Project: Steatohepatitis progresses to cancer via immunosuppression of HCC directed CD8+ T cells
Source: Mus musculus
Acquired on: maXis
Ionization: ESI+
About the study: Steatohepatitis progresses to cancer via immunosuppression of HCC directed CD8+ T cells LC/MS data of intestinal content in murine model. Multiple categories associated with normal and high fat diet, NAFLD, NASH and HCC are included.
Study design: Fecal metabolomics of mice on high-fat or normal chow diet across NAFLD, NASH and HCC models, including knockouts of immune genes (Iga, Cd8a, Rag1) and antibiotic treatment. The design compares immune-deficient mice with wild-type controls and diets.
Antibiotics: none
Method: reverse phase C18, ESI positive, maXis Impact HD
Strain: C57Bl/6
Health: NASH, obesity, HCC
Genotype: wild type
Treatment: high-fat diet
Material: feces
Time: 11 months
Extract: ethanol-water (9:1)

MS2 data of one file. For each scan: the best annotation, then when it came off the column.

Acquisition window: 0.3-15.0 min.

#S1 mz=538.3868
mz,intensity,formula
142.0286,13,
282.2860,5,
366.3695,7,
397.3700,69,C25H49O3+ (loss of C2H8NO4P)
398.3717,21,
477.3300,3,
504.2833,4,
516.2839,6,
520.3803,24,
535.2738,7,
535.3981,4,
536.2638,6,
536.4004,3,
538.3868,100,C27H57NO7P+ precursor
[M+H]+ of LPE 22:0, C27H56NO7P (rule-based lipid annotation). Retention 10.3 min.

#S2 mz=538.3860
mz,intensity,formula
104.1074,15,C5H14NO+
125.0009,7,C2H6O4P+
140.0667,11,
166.0707,3,
184.0740,68,C5H15NO4P+
185.0774,7,
290.2285,3,
355.3277,8,
379.2459,5,
419.2150,3,
520.3914,4,
535.3991,5,
536.3989,12,
538.3857,100,C27H57NO7P+ precursor
LPC 19:0, C27H56NO7P, [M+H]+; lysophosphatidylcholine by its class-specific fragments. Retention 9.0 min.

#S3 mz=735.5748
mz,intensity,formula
244.1508,5,
339.2210,2,
376.2737,25,
376.7766,11,
377.2773,4,
379.2820,100,C21H40NaO4+
380.2858,24,
381.2921,2,
554.4208,12,C32H58O7+•
554.9225,8,
555.4202,3,
Composition C42H80NaO8+; not identified further. Class: Glycerolipids. Retention 9.8 min.

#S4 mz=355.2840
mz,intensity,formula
81.0713,33,
95.0863,33,C7H11+
109.1020,31,C8H13+
123.1168,18,C9H15+
135.1156,13,
149.1332,15,C11H17+
163.1455,16,
245.2249,44,
246.2295,13,
263.2368,100,C18H31O+ (loss of C3H8O3)
264.2393,23,
337.2747,42,C21H37O3+ (loss of H2O)
338.2789,12,
355.2847,19,C21H39O4+ precursor
Lipid MG 18:2 (C21H38O4, [M+H]+), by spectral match. Retention 9.0 min.

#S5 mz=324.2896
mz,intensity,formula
81.0721,27,
97.0653,25,C6H9O+
97.1024,22,C7H13+
109.1000,35,
125.0947,20,
139.1133,24,
153.1264,19,
167.1435,21,C11H19O+ (loss of C9H19NO)
181.1602,29,
247.2425,29,C18H31+ (loss of C2H7NO2)
265.2537,80,C18H33O+ (loss of C2H5NO)
266.2530,25,
283.2647,100,C18H35O2+ (loss of C2H3N)
284.2719,34,
Composition C20H38NO2+; not identified further. Retention 10.6 min.

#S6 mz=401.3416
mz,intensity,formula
97.0654,14,C6H9O+
109.0659,14,C7H9O+
123.0806,4,C8H11O+
135.1168,2,C10H15+
147.1182,2,
163.1136,2,
163.1503,2,
177.1257,2,
199.1479,2,C15H19+
253.1959,2,
299.2381,3,C21H31O+ (loss of C6H14O)
383.3322,7,C27H43O+ (loss of H2O)
384.3333,2,
401.3414,100,C27H45O2+ precursor
Likely formula C27H44O2 ([M+H]+, ion C27H45O2+). Retention 9.9 min.
Possible structures for C27H44O2 [M+H]+ (probability): CC(C)CC(O)CC(C)C1CCC2C3CCC4=CC(=O)CCC4(C)C3CCC12C, p=23% | 3-oxocholest-4-en-26-ol, CC(CO)CCCC(C)C1CCC2C3CCC4=CC(=O)CCC4(C)C3CCC12C, p=8% | CC(CCCC(C)(C)O)C1CCC2C3CC=C4CC(=O)CCC4(C)C3CCC12C, p=3% | other, p=66%

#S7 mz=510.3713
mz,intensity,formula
135.1170,3,C10H15+
142.0265,100,C2H9NO4P+
143.0294,3,
147.1169,4,C11H15+
161.1325,4,C12H17+
175.1483,2,C13H19+
341.3060,5,
369.3517,41,C27H45+ (loss of C2H8NO4P)
370.3550,10,
510.3706,4,C29H53NO4P+ precursor
[M+H]+ of C29H52NO4P; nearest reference CC(C)CCCC(C)C1CCC2C3CC=C4CC(OP(=O)(O)OCCN)CCC4(C)C3CCC12C, or a close isomer. Retention 9.3 min.

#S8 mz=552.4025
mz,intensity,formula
104.1078,16,C5H14NO+
124.9986,3,
135.1191,1,
184.0732,54,C5H15NO4P+
185.0734,4,
258.1129,2,
369.3372,2,
370.3474,2,
383.2761,2,
387.2571,2,
400.2814,2,
534.3843,5,
550.4219,2,
552.4026,100,C28H59NO7P+ precursor
Level 3: LPC 20:0 | C28H58NO7P | [M+H]+. Retention 9.4 min.

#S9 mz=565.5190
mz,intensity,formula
83.0861,5,C6H11+
95.0871,5,
121.1028,6,
135.1174,8,C10H15+
139.1121,5,C9H15O+
149.1327,6,C11H17+
247.2422,13,C18H31+
265.2523,90,C18H33O+
266.2548,18,
283.2635,100,C18H35O2+
284.2661,13,
529.4955,17,
547.5103,16,C36H67O3+ (loss of H2O)
548.5168,6,
Composition C36H69O4+; not identified further. Class: Fatty Acyls. Retention 10.5 min.

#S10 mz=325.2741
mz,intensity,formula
95.0840,20,
131.0289,12,
133.0987,10,
135.1181,17,C10H15+ (loss of C10H22O3)
137.1308,10,
174.0697,10,
183.1378,27,C11H19O2+ (loss of C9H18O)
184.9854,10,
209.1900,11,C14H25O+ (loss of C6H12O2)
233.2246,17,
261.2209,43,C18H29O+ (loss of C2H8O2)
279.2338,100,C18H31O2+ (loss of C2H6O)
280.2264,27,
325.2737,32,C20H37O3+ precursor
Composition C20H37O3+; not identified further. Retention 10.3 min.

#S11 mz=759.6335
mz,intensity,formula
124.9985,3,
148.0035,3,
184.0732,100,C5H15NO4P+
185.0765,4,
756.5519,9,
756.6174,2,
757.5538,8,
759.6389,18,C43H88N2O6P+ precursor
sphingomyelin; SM 38:1;O2; C43H87N2O6P; [M+H]+. Sum composition; the individual chains are not resolved. Retention 10.2 min.
